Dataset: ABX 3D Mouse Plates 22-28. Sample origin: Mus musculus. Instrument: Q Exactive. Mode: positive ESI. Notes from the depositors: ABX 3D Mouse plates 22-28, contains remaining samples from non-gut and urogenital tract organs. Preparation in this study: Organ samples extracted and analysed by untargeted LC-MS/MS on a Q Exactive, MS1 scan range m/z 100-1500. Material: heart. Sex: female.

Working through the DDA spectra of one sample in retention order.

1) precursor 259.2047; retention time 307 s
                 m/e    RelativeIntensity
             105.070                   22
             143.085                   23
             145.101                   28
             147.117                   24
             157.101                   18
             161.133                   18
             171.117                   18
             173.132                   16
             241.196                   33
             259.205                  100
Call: Ion formula C18H27O+; adduct and structure open. Class: Fatty Acyls.
Peak formulas, by exact mass: 259.205 = precursor; 241.196 = C18H25+; 173.132 = C13H17+; 171.117 = C13H15+; 161.133 = C12H17+; 157.101 = C12H13+; 147.117 = C11H15+; 145.101 = C11H13+; 143.085 = C11H11+; 105.070 = C8H9+

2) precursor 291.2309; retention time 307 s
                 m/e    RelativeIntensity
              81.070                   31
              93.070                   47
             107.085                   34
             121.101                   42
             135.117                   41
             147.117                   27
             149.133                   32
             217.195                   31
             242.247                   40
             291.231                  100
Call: Ion formula C19H31O2+; adduct and structure open.
Peak formulas, by exact mass: 291.231 = precursor; 217.195 = C16H25+; 149.133 = C11H17+; 147.117 = C11H15+; 135.117 = C10H15+; 121.101 = C9H13+; 107.085 = C8H11+; 93.070 = C7H9+; 81.070 = C6H9+

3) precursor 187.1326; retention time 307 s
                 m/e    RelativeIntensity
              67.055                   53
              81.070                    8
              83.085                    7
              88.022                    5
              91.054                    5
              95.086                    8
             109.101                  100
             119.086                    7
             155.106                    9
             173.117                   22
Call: C10H19O3+; most likely C10H18O3 as [M+H]+. No structure assigned.
Peak formulas, by exact mass: 173.117 = C9H17O3+; 155.106 = C9H15O2+; 119.086 = C9H11+; 109.101 = C8H13+; 95.086 = C7H11+; 91.054 = C7H7+; 83.085 = C6H11+; 81.070 = C6H9+; 67.055 = C5H7+
Possible structures for C10H18O3 [M+H]+ (probability): Methyl 9-oxononanoate, COC(=O)CCCCCCCC=O, p=0.18; something else, p=0.82
